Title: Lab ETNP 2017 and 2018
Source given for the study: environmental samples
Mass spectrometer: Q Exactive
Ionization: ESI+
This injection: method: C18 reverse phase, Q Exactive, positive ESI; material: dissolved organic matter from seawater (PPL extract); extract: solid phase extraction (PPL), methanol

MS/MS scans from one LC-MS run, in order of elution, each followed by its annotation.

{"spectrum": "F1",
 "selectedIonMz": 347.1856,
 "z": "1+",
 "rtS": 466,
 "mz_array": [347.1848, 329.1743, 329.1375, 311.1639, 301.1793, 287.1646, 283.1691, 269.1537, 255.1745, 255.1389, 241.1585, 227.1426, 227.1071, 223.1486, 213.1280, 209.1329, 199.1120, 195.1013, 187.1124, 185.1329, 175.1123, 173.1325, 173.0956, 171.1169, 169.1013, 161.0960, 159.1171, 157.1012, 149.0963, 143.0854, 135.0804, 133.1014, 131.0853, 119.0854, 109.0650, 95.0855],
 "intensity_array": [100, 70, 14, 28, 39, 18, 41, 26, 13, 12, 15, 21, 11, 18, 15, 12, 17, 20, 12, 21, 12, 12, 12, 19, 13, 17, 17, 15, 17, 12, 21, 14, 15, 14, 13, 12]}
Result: The ion is C20H27O5+. Confidence 1.00.
Fragment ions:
- 95.0855 C7H11+
- 109.0650 C7H9O+
- 119.0854 C9H11+
- 131.0853 C10H11+
- 133.1014 C10H13+
- 135.0804 C9H11O+
- 143.0854 C11H11+
- 149.0963 C10H13O+
- 157.1012 C12H13+
- 159.1171 C12H15+
- 161.0960 C11H13O+
- 169.1013 C13H13+
- 171.1169 C13H15+
- 173.0956 C12H13O+
- 173.1325 C13H17+
- 175.1123 C12H15O+
- 185.1329 C14H17+
- 187.1124 C13H15O+
- 195.1013 C11H15O3+
- 199.1120 C14H15O+
- 209.1329 C16H17+
- 213.1280 C15H17O+
- 223.1486 C17H19+
- 227.1071 C15H15O2+
- 227.1426 C16H19O+
- 241.1585 C17H21O+
- 255.1389 C17H19O2+ (C3H8O3 lost)
- 255.1745 C18H23O+ (C2H4O4 lost)
- 269.1537 C18H21O2+ (C2H6O3 lost)
- 283.1691 C19H23O2+ (CH2O2 + H2O lost)
- 287.1646 C18H23O3+ (C2H4O2 lost)
- 301.1793 C19H25O3+ (CH2O2 lost)
- 311.1639 C20H23O3+ (2 H2O lost)
- 329.1743 C20H25O4+ (H2O lost)
- 347.1848 C20H27O5+ (precursor)

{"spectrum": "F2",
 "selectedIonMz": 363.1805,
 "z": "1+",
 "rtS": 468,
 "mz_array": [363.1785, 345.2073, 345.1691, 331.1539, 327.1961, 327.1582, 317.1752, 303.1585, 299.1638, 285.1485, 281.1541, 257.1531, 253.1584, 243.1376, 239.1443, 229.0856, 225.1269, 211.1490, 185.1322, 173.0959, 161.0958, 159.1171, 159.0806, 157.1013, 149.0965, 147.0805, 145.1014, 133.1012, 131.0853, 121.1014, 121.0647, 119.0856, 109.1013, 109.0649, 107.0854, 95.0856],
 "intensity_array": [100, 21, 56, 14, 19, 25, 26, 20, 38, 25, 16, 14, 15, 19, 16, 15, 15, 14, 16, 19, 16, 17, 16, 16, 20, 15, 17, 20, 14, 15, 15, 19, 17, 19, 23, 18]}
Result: The ion is C20H27O6+. Confidence 0.99.
Fragment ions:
- 95.0856 C7H11+
- 107.0854 C8H11+
- 109.0649 C7H9O+
- 109.1013 C8H13+
- 119.0856 C9H11+
- 121.0647 C8H9O+
- 121.1014 C9H13+
- 131.0853 C10H11+
- 133.1012 C10H13+
- 145.1014 C11H13+
- 147.0805 C10H11O+
- 149.0965 C10H13O+
- 157.1013 C12H13+
- 159.0806 C11H11O+
- 159.1171 C12H15+
- 161.0958 C11H13O+
- 173.0959 C12H13O+
- 185.1322 C14H17+
- 211.1490 C16H19+
- 225.1269 C16H17O+
- 229.0856 C14H13O3+
- 243.1376 C16H19O2+
- 253.1584 C18H21O+
- 257.1531 C17H21O2+
- 281.1541 C19H21O2+ (CH6O4 lost)
- 285.1485 C18H21O3+ (C2H6O3 lost)
- 299.1638 C19H23O3+ (CH2O2 + H2O lost)
- 303.1585 C18H23O4+ (C2H4O2 lost)
- 317.1752 C19H25O4+ (CH2O2 lost)
- 327.1582 C20H23O4+ (2 H2O lost)
- 331.1539 C19H23O5+ (CH4O lost)
- 345.1691 C20H25O5+ (H2O lost)
- 363.1785 C20H27O6+ (precursor)

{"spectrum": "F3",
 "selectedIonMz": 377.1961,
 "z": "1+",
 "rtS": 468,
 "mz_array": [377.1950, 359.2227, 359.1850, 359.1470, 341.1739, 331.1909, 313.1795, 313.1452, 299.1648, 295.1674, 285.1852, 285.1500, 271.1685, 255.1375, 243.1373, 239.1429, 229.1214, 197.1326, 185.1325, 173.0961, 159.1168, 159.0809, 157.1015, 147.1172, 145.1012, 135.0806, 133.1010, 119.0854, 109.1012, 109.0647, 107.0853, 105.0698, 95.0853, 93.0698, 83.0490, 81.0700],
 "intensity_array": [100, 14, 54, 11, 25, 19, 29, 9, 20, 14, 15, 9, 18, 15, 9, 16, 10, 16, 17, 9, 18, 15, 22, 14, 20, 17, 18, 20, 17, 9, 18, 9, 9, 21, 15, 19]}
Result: The ion is C21H29O6+. Class: Prenol lipids. Confidence 1.00.
Fragment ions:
- 81.0700 C6H9+
- 83.0490 C5H7O+
- 93.0698 C7H9+
- 95.0853 C7H11+
- 105.0698 C8H9+
- 107.0853 C8H11+
- 109.0647 C7H9O+
- 109.1012 C8H13+
- 119.0854 C9H11+
- 133.1010 C10H13+
- 135.0806 C9H11O+
- 145.1012 C11H13+
- 147.1172 C11H15+
- 157.1015 C12H13+
- 159.0809 C11H11O+
- 159.1168 C12H15+
- 173.0961 C12H13O+
- 185.1325 C14H17+
- 197.1326 C15H17+
- 229.1214 C15H17O2+
- 239.1429 C17H19O+
- 243.1373 C16H19O2+
- 255.1375 C17H19O2+
- 271.1685 C18H23O2+
- 285.1852 C19H25O2+ (C2H4O4 lost)
- 299.1648 C19H23O3+ (C2H6O3 lost)
- 313.1795 C20H25O3+ (CH2O2 + H2O lost)
- 331.1909 C20H27O4+ (CH2O2 lost)
- 341.1739 C21H25O4+ (2 H2O lost)
- 359.1850 C21H27O5+ (H2O lost)
- 377.1950 C21H29O6+ (precursor)

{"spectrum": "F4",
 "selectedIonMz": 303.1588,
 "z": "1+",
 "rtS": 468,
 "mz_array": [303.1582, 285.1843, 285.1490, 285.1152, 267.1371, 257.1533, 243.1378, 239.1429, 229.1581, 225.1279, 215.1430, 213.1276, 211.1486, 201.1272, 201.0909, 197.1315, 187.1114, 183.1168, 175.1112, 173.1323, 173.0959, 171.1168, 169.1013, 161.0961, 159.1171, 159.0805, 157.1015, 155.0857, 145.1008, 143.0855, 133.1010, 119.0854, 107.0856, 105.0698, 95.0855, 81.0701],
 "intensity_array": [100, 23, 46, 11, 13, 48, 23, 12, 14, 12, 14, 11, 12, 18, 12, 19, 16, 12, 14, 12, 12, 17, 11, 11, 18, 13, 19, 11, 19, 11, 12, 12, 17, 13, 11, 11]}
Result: The ion is C18H23O4+. Confidence 1.00.
Fragment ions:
- 81.0701 C6H9+
- 95.0855 C7H11+
- 105.0698 C8H9+
- 107.0856 C8H11+
- 119.0854 C9H11+
- 133.1010 C10H13+
- 143.0855 C11H11+
- 145.1008 C11H13+
- 155.0857 C12H11+
- 157.1015 C12H13+
- 159.0805 C11H11O+
- 159.1171 C12H15+
- 161.0961 C11H13O+
- 169.1013 C13H13+
- 171.1168 C13H15+
- 173.0959 C12H13O+
- 173.1323 C13H17+
- 175.1112 C12H15O+
- 183.1168 C14H15+
- 187.1114 C13H15O+
- 197.1315 C15H17+
- 201.0909 C13H13O2+
- 201.1272 C14H17O+
- 211.1486 C16H19+ (C2H4O4 lost)
- 213.1276 C15H17O+ (C3H6O3 lost)
- 215.1430 C15H19O+ (C3H4O3 lost)
- 225.1279 C16H17O+ (C2H6O3 lost)
- 229.1581 C16H21O+ (C2H2O3 lost)
- 239.1429 C17H19O+ (CH2O2 + H2O lost)
- 243.1378 C16H19O2+ (C2H4O2 lost)
- 257.1533 C17H21O2+ (CH2O2 lost)
- 267.1371 C18H19O2+ (2 H2O lost)
- 285.1490 C18H21O3+ (H2O lost)
- 303.1582 C18H23O4+ (precursor)

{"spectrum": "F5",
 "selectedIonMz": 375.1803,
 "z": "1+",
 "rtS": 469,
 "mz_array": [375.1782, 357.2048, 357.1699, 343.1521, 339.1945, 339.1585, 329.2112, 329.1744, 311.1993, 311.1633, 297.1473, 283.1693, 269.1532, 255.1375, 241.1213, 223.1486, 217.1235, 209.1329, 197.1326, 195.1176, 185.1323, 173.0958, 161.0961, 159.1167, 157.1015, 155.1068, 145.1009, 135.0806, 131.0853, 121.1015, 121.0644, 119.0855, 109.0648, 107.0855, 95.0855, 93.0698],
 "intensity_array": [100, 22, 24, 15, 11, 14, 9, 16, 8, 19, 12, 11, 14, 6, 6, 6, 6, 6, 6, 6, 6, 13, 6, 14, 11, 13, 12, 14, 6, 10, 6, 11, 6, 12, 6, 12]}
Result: The ion is C21H27O6+. Confidence 1.00.
Fragment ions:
- 93.0698 C7H9+
- 95.0855 C7H11+
- 107.0855 C8H11+
- 109.0648 C7H9O+
- 119.0855 C9H11+
- 121.0644 C8H9O+
- 121.1015 C9H13+
- 131.0853 C10H11+
- 135.0806 C9H11O+
- 145.1009 C11H13+
- 155.1068 C9H15O2+
- 157.1015 C12H13+
- 159.1167 C12H15+
- 161.0961 C11H13O+
- 173.0958 C12H13O+
- 185.1323 C14H17+
- 195.1176 C15H15+
- 197.1326 C15H17+
- 209.1329 C16H17+
- 223.1486 C17H19+
- 255.1375 C17H19O2+
- 269.1532 C18H21O2+
- 283.1693 C19H23O2+ (C2H4O4 lost)
- 311.1633 C20H23O3+ (CH2O2 + H2O lost)
- 329.1744 C20H25O4+ (CH2O2 lost)
- 339.1585 C21H23O4+ (2 H2O lost)
- 357.1699 C21H25O5+ (H2O lost)
- 375.1782 C21H27O6+ (precursor)

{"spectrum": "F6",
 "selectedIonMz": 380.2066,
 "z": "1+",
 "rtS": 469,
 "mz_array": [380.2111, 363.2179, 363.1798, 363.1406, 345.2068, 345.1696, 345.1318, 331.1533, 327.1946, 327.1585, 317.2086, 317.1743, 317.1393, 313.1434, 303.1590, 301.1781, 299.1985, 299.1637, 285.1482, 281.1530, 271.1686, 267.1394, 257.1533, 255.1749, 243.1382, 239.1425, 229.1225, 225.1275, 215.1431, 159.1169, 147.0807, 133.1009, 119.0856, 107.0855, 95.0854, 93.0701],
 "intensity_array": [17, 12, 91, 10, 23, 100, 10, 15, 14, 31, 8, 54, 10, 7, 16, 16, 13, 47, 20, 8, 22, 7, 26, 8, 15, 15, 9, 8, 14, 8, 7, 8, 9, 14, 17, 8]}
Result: Likely formula C20H26O6 ([M+NH4]+, ion C20H30NO6+). Confidence 0.97.
Fragment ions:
- 93.0701 C7H9+
- 95.0854 C7H11+
- 107.0855 C8H11+
- 119.0856 C9H11+
- 133.1009 C10H13+
- 147.0807 C10H11O+
- 159.1169 C12H15+
- 215.1431 C15H19O+
- 229.1225 C15H17O2+
- 239.1425 C17H19O+
- 243.1382 C16H19O2+
- 255.1749 C18H23O+
- 257.1533 C17H21O2+
- 271.1686 C18H23O2+
- 281.1530 C19H21O2+ (CH9NO4 lost)
- 285.1482 C18H21O3+ (C2H9NO3 lost)
- 299.1637 C19H23O3+ (CH7NO3 lost)
- 303.1590 C18H23O4+ (C2H7NO2 lost)
- 313.1434 C19H21O4+ (CH9NO2 lost)
- 317.1393 C18H21O5+ (C2H9NO lost)
- 317.1743 C19H25O4+ (CH5NO2 lost)
- 327.1585 C20H23O4+ (2 H2O + NH3 lost)
- 331.1533 C19H23O5+ (CH7NO lost)
- 345.1696 C20H25O5+ (H2O + NH3 lost)
- 363.1798 C20H27O6+ (NH3 lost)
- 380.2111 C20H30NO6+ (precursor)

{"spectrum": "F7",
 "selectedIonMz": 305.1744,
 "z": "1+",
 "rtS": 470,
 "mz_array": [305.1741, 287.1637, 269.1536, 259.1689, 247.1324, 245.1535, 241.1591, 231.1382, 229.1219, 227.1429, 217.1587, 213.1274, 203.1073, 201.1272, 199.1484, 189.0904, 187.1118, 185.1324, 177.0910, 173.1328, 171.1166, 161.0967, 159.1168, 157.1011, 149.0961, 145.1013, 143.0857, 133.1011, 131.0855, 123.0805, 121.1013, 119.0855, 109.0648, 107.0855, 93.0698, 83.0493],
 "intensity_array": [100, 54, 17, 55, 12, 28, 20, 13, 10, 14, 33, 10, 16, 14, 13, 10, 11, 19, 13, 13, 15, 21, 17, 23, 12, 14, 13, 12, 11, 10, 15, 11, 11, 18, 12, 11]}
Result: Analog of parthenolide (C=C1C(=O)OC2C1CCC(C)=CCCC1(C)OC21); mass difference +56.0262, +C3H4O. (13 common, 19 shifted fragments) Likely C18H24O4, observed as [M+H]+. Treat the relationship as a lead only.
Fragment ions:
- 93.0698 C7H9+
- 107.0855 C8H11+
- 109.0648 C7H9O+
- 119.0855 C9H11+
- 121.1013 C9H13+
- 123.0805 C8H11O+
- 131.0855 C10H11+
- 133.1011 C10H13+
- 143.0857 C11H11+
- 145.1013 C11H13+
- 149.0961 C10H13O+
- 157.1011 C12H13+
- 159.1168 C12H15+
- 161.0967 C11H13O+
- 171.1166 C13H15+
- 177.0910 C11H13O2+
- 185.1324 C14H17+
- 187.1118 C13H15O+
- 189.0904 C12H13O2+
- 201.1272 C14H17O+
- 203.1073 C13H15O2+
- 213.1274 C15H17O+ (C3H8O3 lost)
- 217.1587 C15H21O+ (C3H4O3 lost)
- 227.1429 C16H19O+ (C2H6O3 lost)
- 229.1219 C15H17O2+ (C3H8O2 lost)
- 231.1382 C15H19O2+ (C3H6O2 lost)
- 241.1591 C17H21O+ (CH2O2 + H2O lost)
- 245.1535 C16H21O2+ (C2H4O2 lost)
- 247.1324 C15H19O3+ (C3H6O lost)
- 259.1689 C17H23O2+ (CH2O2 lost)
- 269.1536 C18H21O2+ (2 H2O lost)
- 287.1637 C18H23O3+ (H2O lost)
- 305.1741 C18H25O4+ (precursor)

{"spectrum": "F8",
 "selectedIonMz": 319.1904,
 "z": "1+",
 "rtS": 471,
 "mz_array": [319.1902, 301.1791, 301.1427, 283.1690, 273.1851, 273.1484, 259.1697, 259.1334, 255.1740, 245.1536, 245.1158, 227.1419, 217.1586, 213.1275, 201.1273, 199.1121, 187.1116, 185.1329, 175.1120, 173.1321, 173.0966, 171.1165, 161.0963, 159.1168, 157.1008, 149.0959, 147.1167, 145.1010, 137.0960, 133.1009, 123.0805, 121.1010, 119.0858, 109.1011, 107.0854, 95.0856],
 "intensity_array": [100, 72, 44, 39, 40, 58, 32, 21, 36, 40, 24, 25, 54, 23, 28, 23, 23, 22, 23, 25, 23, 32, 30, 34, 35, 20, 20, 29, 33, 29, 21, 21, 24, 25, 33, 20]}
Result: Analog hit: parthenolide | C=C1C(=O)OC2C1CCC(C)=CCCC1(C)OC21 | [M+H]+ | delta +70.0419 | +C4H6O. 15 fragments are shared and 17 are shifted. So [M+H]+ of C19H26O4. The scaffold is a hypothesis.
Fragment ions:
- 95.0856 C7H11+
- 107.0854 C8H11+
- 109.1011 C8H13+
- 119.0858 C9H11+
- 121.1010 C9H13+
- 123.0805 C8H11O+
- 133.1009 C10H13+
- 137.0960 C9H13O+
- 145.1010 C11H13+
- 147.1167 C11H15+
- 149.0959 C10H13O+
- 157.1008 C12H13+
- 159.1168 C12H15+
- 161.0963 C11H13O+
- 171.1165 C13H15+
- 173.0966 C12H13O+
- 175.1120 C12H15O+
- 185.1329 C14H17+
- 187.1116 C13H15O+
- 199.1121 C14H15O+
- 201.1273 C14H17O+
- 213.1275 C15H17O+
- 217.1586 C15H21O+
- 245.1536 C16H21O2+ (C3H6O2 lost)
- 255.1740 C18H23O+ (CH2O2 + H2O lost)
- 259.1334 C16H19O3+ (C3H8O lost)
- 259.1697 C17H23O2+ (C2H4O2 lost)
- 273.1484 C17H21O3+ (C2H6O lost)
- 273.1851 C18H25O2+ (CH2O2 lost)
- 283.1690 C19H23O2+ (2 H2O lost)
- 301.1791 C19H25O3+ (H2O lost)
- 319.1902 C19H27O4+ (precursor)

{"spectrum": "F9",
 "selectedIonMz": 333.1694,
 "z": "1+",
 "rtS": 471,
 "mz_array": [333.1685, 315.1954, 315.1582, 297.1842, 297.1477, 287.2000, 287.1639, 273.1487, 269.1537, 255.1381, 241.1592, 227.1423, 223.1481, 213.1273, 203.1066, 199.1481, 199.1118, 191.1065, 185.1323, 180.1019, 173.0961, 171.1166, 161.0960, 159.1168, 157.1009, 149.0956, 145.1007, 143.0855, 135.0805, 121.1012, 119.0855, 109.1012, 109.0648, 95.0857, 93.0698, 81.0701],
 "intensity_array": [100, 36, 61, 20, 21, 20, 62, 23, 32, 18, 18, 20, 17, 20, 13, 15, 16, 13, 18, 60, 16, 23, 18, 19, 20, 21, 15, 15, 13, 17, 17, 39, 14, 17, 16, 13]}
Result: The ion is C19H25O5+. Confidence 1.00.
Fragment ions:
- 81.0701 C6H9+
- 93.0698 C7H9+
- 95.0857 C7H11+
- 109.0648 C7H9O+
- 109.1012 C8H13+
- 119.0855 C9H11+
- 121.1012 C9H13+
- 135.0805 C9H11O+
- 143.0855 C11H11+
- 145.1007 C11H13+
- 149.0956 C10H13O+
- 157.1009 C12H13+
- 159.1168 C12H15+
- 161.0960 C11H13O+
- 171.1166 C13H15+
- 173.0961 C12H13O+
- 185.1323 C14H17+
- 191.1065 C12H15O2+
- 199.1118 C14H15O+
- 199.1481 C15H19+
- 203.1066 C13H15O2+
- 213.1273 C15H17O+
- 223.1481 C17H19+
- 227.1423 C16H19O+
- 241.1592 C17H21O+ (C2H4O4 lost)
- 255.1381 C17H19O2+ (C2H6O3 lost)
- 269.1537 C18H21O2+ (CH2O2 + H2O lost)
- 273.1487 C17H21O3+ (C2H4O2 lost)
- 287.1639 C18H23O3+ (CH2O2 lost)
- 297.1477 C19H21O3+ (2 H2O lost)
- 315.1582 C19H23O4+ (H2O lost)
- 333.1685 C19H25O5+ (precursor)

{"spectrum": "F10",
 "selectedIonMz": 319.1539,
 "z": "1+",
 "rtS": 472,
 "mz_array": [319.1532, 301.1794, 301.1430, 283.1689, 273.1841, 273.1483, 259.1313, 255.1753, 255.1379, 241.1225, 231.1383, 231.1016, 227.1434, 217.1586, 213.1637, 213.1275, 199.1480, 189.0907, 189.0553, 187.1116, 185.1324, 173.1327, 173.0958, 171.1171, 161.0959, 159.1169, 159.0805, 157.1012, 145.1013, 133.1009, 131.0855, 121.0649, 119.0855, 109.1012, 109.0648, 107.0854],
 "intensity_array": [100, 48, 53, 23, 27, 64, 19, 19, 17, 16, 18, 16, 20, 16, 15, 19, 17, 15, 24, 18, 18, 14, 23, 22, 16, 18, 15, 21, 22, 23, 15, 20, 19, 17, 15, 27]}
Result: The ion is C18H23O5+. Confidence 1.00.
Fragment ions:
- 107.0854 C8H11+
- 109.0648 C7H9O+
- 109.1012 C8H13+
- 119.0855 C9H11+
- 121.0649 C8H9O+
- 131.0855 C10H11+
- 133.1009 C10H13+
- 145.1013 C11H13+
- 157.1012 C12H13+
- 159.0805 C11H11O+
- 159.1169 C12H15+
- 161.0959 C11H13O+
- 171.1171 C13H15+
- 173.0958 C12H13O+
- 173.1327 C13H17+
- 185.1324 C14H17+
- 187.1116 C13H15O+
- 189.0553 C11H9O3+
- 189.0907 C12H13O2+
- 199.1480 C15H19+
- 213.1275 C15H17O+
- 213.1637 C16H21+
- 217.1586 C15H21O+
- 227.1434 C16H19O+ (C2H4O4 lost)
- 231.1016 C14H15O3+ (C4H8O2 lost)
- 231.1383 C15H19O2+ (C3H4O3 lost)
- 241.1225 C16H17O2+ (C2H6O3 lost)
- 255.1379 C17H19O2+ (CH2O2 + H2O lost)
- 273.1483 C17H21O3+ (CH2O2 lost)
- 301.1430 C18H21O4+ (H2O lost)
- 319.1532 C18H23O5+ (precursor)

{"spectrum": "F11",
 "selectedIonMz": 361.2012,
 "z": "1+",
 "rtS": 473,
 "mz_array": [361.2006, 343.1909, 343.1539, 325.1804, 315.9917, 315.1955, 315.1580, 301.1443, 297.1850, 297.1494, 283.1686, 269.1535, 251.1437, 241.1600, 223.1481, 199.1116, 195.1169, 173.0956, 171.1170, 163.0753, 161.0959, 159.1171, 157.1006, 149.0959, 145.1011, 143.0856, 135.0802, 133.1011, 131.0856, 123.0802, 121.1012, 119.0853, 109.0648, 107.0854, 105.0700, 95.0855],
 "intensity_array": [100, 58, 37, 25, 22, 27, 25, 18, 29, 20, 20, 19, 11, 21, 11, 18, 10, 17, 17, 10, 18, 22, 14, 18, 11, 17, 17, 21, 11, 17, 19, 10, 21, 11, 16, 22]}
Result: The ion is C21H29O5+. Confidence 1.00.
Fragment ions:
- 95.0855 C7H11+
- 105.0700 C8H9+
- 107.0854 C8H11+
- 109.0648 C7H9O+
- 119.0853 C9H11+
- 121.1012 C9H13+
- 123.0802 C8H11O+
- 131.0856 C10H11+
- 133.1011 C10H13+
- 135.0802 C9H11O+
- 143.0856 C11H11+
- 145.1011 C11H13+
- 149.0959 C10H13O+
- 157.1006 C12H13+
- 159.1171 C12H15+
- 161.0959 C11H13O+
- 163.0753 C10H11O2+
- 171.1170 C13H15+
- 173.0956 C12H13O+
- 195.1169 C15H15+
- 199.1116 C14H15O+
- 223.1481 C17H19+
- 251.1437 C18H19O+
- 269.1535 C18H21O2+ (C3H8O3 lost)
- 283.1686 C19H23O2+ (C2H6O3 lost)
- 297.1494 C19H21O3+ (C2H8O2 lost)
- 297.1850 C20H25O2+ (CH2O2 + H2O lost)
- 301.1443 C18H21O4+ (C3H8O lost)
- 315.1580 C19H23O4+ (C2H6O lost)
- 315.1955 C20H27O3+ (CH2O2 lost)
- 325.1804 C21H25O3+ (2 H2O lost)
- 343.1909 C21H27O4+ (H2O lost)
- 361.2006 C21H29O5+ (precursor)

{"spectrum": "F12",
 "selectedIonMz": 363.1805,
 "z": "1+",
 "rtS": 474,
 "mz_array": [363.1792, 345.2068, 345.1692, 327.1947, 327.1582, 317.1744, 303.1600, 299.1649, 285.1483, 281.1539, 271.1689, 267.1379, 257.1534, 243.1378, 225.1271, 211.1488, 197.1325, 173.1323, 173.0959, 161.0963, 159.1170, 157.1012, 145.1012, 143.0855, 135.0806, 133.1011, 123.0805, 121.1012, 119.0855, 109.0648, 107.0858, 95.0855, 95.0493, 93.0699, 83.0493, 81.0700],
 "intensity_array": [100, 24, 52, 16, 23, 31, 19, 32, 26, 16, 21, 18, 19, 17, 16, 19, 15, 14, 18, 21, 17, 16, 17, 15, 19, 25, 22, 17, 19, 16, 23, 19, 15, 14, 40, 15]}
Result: The ion is C20H27O6+. Confidence 1.00.
Fragment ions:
- 81.0700 C6H9+
- 83.0493 C5H7O+
- 93.0699 C7H9+
- 95.0493 C6H7O+
- 95.0855 C7H11+
- 107.0858 C8H11+
- 109.0648 C7H9O+
- 119.0855 C9H11+
- 121.1012 C9H13+
- 123.0805 C8H11O+
- 133.1011 C10H13+
- 135.0806 C9H11O+
- 143.0855 C11H11+
- 145.1012 C11H13+
- 157.1012 C12H13+
- 159.1170 C12H15+
- 161.0963 C11H13O+
- 173.0959 C12H13O+
- 173.1323 C13H17+
- 197.1325 C15H17+
- 211.1488 C16H19+
- 225.1271 C16H17O+
- 243.1378 C16H19O2+
- 257.1534 C17H21O2+
- 267.1379 C18H19O2+ (C2H8O4 lost)
- 271.1689 C18H23O2+ (C2H4O4 lost)
- 281.1539 C19H21O2+ (CH6O4 lost)
- 285.1483 C18H21O3+ (C2H6O3 lost)
- 299.1649 C19H23O3+ (CH2O2 + H2O lost)
- 303.1600 C18H23O4+ (C2H4O2 lost)
- 317.1744 C19H25O4+ (CH2O2 lost)
- 327.1582 C20H23O4+ (2 H2O lost)
- 345.1692 C20H25O5+ (H2O lost)
- 363.1792 C20H27O6+ (precursor)

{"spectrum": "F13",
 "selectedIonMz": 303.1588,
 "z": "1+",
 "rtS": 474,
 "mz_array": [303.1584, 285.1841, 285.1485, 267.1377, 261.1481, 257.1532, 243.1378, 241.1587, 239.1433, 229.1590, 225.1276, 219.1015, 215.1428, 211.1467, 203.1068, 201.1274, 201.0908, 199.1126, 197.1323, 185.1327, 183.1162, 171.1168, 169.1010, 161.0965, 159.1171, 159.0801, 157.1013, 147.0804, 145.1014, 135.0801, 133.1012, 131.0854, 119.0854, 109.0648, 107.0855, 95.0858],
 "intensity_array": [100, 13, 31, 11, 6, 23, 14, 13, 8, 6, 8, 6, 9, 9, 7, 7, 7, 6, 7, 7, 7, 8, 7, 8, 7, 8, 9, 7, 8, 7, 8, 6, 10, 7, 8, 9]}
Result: The ion is C18H23O4+. Confidence 1.00.
Fragment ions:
- 95.0858 C7H11+
- 107.0855 C8H11+
- 109.0648 C7H9O+
- 119.0854 C9H11+
- 131.0854 C10H11+
- 133.1012 C10H13+
- 135.0801 C9H11O+
- 145.1014 C11H13+
- 147.0804 C10H11O+
- 157.1013 C12H13+
- 159.0801 C11H11O+
- 159.1171 C12H15+
- 161.0965 C11H13O+
- 169.1010 C13H13+
- 171.1168 C13H15+
- 183.1162 C14H15+
- 185.1327 C14H17+
- 197.1323 C15H17+
- 199.1126 C14H15O+
- 201.0908 C13H13O2+
- 201.1274 C14H17O+
- 203.1068 C13H15O2+
- 215.1428 C15H19O+ (C3H4O3 lost)
- 219.1015 C13H15O3+ (C5H8O lost)
- 225.1276 C16H17O+ (C2H6O3 lost)
- 229.1590 C16H21O+ (C2H2O3 lost)
- 239.1433 C17H19O+ (CH2O2 + H2O lost)
- 241.1587 C17H21O+ (CH2O3 lost)
- 243.1378 C16H19O2+ (C2H4O2 lost)
- 257.1532 C17H21O2+ (CH2O2 lost)
- 261.1481 C16H21O3+ (C2H2O lost)
- 267.1377 C18H19O2+ (2 H2O lost)
- 285.1485 C18H21O3+ (H2O lost)
- 303.1584 C18H23O4+ (precursor)

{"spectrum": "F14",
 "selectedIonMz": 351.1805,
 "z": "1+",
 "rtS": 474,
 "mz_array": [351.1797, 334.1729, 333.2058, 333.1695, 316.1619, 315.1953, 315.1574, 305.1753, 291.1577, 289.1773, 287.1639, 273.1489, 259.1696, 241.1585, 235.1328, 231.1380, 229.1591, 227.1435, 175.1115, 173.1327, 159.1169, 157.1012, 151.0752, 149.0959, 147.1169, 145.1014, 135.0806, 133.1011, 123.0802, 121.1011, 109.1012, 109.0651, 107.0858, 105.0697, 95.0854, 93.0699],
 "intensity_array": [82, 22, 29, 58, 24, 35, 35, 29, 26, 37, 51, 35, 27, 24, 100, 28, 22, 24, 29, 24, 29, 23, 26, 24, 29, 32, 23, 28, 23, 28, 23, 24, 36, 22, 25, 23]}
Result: Likely formula C19H26O6 ([M+H]+, ion C19H27O6+). Confidence 0.82.
Fragment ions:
- 93.0699 C7H9+
- 95.0854 C7H11+
- 105.0697 C8H9+
- 107.0858 C8H11+
- 109.0651 C7H9O+
- 109.1012 C8H13+
- 121.1011 C9H13+
- 123.0802 C8H11O+
- 133.1011 C10H13+
- 135.0806 C9H11O+
- 145.1014 C11H13+
- 147.1169 C11H15+
- 149.0959 C10H13O+
- 151.0752 C9H11O2+
- 157.1012 C12H13+
- 159.1169 C12H15+
- 173.1327 C13H17+
- 175.1115 C12H15O+
- 227.1435 C16H19O+
- 229.1591 C16H21O+
- 231.1380 C15H19O2+
- 235.1328 C14H19O3+
- 241.1585 C17H21O+
- 259.1696 C17H23O2+ (C2H4O4 lost)
- 273.1489 C17H21O3+ (C2H6O3 lost)
- 287.1639 C18H23O3+ (CH2O2 + H2O lost)
- 305.1753 C18H25O4+ (CH2O2 lost)
- 333.1695 C19H25O5+ (H2O lost)
- 351.1797 C19H27O6+ (precursor)

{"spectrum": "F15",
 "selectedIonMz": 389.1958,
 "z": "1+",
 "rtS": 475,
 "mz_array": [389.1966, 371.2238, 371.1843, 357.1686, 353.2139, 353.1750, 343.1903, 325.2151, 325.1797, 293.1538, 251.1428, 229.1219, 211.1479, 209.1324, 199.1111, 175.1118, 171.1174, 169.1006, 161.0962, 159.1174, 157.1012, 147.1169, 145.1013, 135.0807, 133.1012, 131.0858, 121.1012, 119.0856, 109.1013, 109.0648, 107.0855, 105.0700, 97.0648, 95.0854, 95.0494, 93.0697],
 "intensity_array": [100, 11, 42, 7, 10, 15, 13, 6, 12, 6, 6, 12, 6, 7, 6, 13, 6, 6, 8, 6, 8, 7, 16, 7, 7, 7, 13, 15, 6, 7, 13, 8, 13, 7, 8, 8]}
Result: The ion is C22H29O6+. Confidence 1.00.
Fragment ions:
- 93.0697 C7H9+
- 95.0494 C6H7O+
- 95.0854 C7H11+
- 97.0648 C6H9O+
- 105.0700 C8H9+
- 107.0855 C8H11+
- 109.0648 C7H9O+
- 109.1013 C8H13+
- 119.0856 C9H11+
- 121.1012 C9H13+
- 131.0858 C10H11+
- 133.1012 C10H13+
- 135.0807 C9H11O+
- 145.1013 C11H13+
- 147.1169 C11H15+
- 157.1012 C12H13+
- 159.1174 C12H15+
- 161.0962 C11H13O+
- 169.1006 C13H13+
- 171.1174 C13H15+
- 175.1118 C12H15O+
- 199.1111 C14H15O+
- 209.1324 C16H17+
- 211.1479 C16H19+
- 229.1219 C15H17O2+
- 251.1428 C18H19O+
- 293.1538 C20H21O2+ (C2H8O4 lost)
- 325.1797 C21H25O3+ (CH2O2 + H2O lost)
- 343.1903 C21H27O4+ (CH2O2 lost)
- 353.1750 C22H25O4+ (2 H2O lost)
- 357.1686 C21H25O5+ (CH4O lost)
- 371.1843 C22H27O5+ (H2O lost)
- 389.1966 C22H29O6+ (precursor)

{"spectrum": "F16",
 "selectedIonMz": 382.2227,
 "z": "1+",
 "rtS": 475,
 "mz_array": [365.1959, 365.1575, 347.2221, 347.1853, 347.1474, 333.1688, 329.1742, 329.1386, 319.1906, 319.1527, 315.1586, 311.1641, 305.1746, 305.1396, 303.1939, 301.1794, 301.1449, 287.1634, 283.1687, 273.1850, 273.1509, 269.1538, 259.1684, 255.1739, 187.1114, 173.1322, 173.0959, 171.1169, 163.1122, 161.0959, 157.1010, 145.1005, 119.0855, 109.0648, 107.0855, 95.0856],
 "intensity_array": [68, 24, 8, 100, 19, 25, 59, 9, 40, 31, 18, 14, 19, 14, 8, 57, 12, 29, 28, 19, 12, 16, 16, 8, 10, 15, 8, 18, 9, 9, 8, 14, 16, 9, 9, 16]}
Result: Likely formula C20H28O6 ([M+NH4]+, ion C20H32NO6+). Confidence 0.97.
Fragment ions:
- 95.0856 C7H11+
- 107.0855 C8H11+
- 109.0648 C7H9O+
- 119.0855 C9H11+
- 145.1005 C11H13+
- 157.1010 C12H13+
- 161.0959 C11H13O+
- 163.1122 C11H15O+
- 171.1169 C13H15+
- 173.0959 C12H13O+
- 173.1322 C13H17+
- 187.1114 C13H15O+
- 255.1739 C18H23O+
- 259.1684 C17H23O2+
- 269.1538 C18H21O2+
- 273.1850 C18H25O2+
- 283.1687 C19H23O2+ (CH9NO4 lost)
- 287.1634 C18H23O3+ (C2H9NO3 lost)
- 301.1794 C19H25O3+ (CH7NO3 lost)
- 305.1746 C18H25O4+ (C2H7NO2 lost)
- 311.1641 C20H23O3+ (H9NO3 lost)
- 315.1586 C19H23O4+ (CH9NO2 lost)
- 319.1906 C19H27O4+ (CH5NO2 lost)
- 329.1742 C20H25O4+ (2 H2O + NH3 lost)
- 333.1688 C19H25O5+ (CH7NO lost)
- 347.1853 C20H27O5+ (H2O + NH3 lost)
- 365.1959 C20H29O6+ (NH3 lost)

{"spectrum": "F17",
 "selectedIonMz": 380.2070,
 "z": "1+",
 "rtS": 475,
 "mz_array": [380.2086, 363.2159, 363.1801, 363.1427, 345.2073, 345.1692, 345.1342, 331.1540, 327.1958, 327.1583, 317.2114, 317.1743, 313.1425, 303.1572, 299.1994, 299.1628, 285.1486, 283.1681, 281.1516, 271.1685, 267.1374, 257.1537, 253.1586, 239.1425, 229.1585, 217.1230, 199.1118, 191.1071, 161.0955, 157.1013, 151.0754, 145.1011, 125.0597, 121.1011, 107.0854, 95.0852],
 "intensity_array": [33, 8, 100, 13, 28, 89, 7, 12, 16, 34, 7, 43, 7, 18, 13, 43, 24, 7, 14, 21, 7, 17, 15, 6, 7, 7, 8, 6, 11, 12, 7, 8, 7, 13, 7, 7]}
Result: Likely formula C20H26O6 ([M+NH4]+, ion C20H30NO6+). Confidence 0.96.
Fragment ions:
- 95.0852 C7H11+
- 107.0854 C8H11+
- 121.1011 C9H13+
- 125.0597 C7H9O2+
- 145.1011 C11H13+
- 151.0754 C9H11O2+
- 157.1013 C12H13+
- 161.0955 C11H13O+
- 191.1071 C12H15O2+
- 199.1118 C14H15O+
- 217.1230 C14H17O2+
- 229.1585 C16H21O+
- 239.1425 C17H19O+
- 253.1586 C18H21O+
- 257.1537 C17H21O2+
- 267.1374 C18H19O2+
- 271.1685 C18H23O2+
- 285.1486 C18H21O3+ (C2H9NO3 lost)
- 313.1425 C19H21O4+ (CH9NO2 lost)
- 317.1743 C19H25O4+ (CH5NO2 lost)
- 327.1583 C20H23O4+ (2 H2O + NH3 lost)
- 331.1540 C19H23O5+ (CH7NO lost)
- 345.1692 C20H25O5+ (H2O + NH3 lost)
- 363.1801 C20H27O6+ (NH3 lost)
- 380.2086 C20H30NO6+ (precursor)

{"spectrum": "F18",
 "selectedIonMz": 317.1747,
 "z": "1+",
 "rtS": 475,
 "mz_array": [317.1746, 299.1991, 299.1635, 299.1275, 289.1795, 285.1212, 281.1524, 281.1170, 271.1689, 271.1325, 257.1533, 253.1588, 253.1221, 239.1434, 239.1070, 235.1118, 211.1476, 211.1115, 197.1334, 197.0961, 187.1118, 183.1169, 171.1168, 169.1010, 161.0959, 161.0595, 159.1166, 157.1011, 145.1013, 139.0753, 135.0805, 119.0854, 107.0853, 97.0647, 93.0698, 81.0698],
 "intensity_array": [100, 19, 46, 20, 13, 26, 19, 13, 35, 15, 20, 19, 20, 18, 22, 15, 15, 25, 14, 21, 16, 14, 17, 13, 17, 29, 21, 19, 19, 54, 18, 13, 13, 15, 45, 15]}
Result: The ion is C19H25O4+. Confidence 1.00.
Fragment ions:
- 81.0698 C6H9+
- 93.0698 C7H9+
- 97.0647 C6H9O+
- 107.0853 C8H11+
- 119.0854 C9H11+
- 135.0805 C9H11O+
- 139.0753 C8H11O2+
- 145.1013 C11H13+
- 157.1011 C12H13+
- 159.1166 C12H15+
- 161.0595 C10H9O2+
- 161.0959 C11H13O+
- 169.1010 C13H13+
- 171.1168 C13H15+
- 183.1169 C14H15+
- 187.1118 C13H15O+
- 197.0961 C14H13O+
- 197.1334 C15H17+
- 211.1115 C15H15O+
- 211.1476 C16H19+
- 235.1118 C17H15O+ (C2H10O3 lost)
- 239.1070 C16H15O2+ (C3H10O2 lost)
- 239.1434 C17H19O+ (C2H6O3 lost)
- 253.1221 C17H17O2+ (C2H8O2 lost)
- 253.1588 C18H21O+ (CH2O2 + H2O lost)
- 257.1533 C17H21O2+ (C2H4O2 lost)
- 271.1325 C17H19O3+ (C2H6O lost)
- 271.1689 C18H23O2+ (CH2O2 lost)
- 289.1795 C18H25O3+ (CO lost)
- 299.1635 C19H23O3+ (H2O lost)
- 317.1746 C19H25O4+ (precursor)
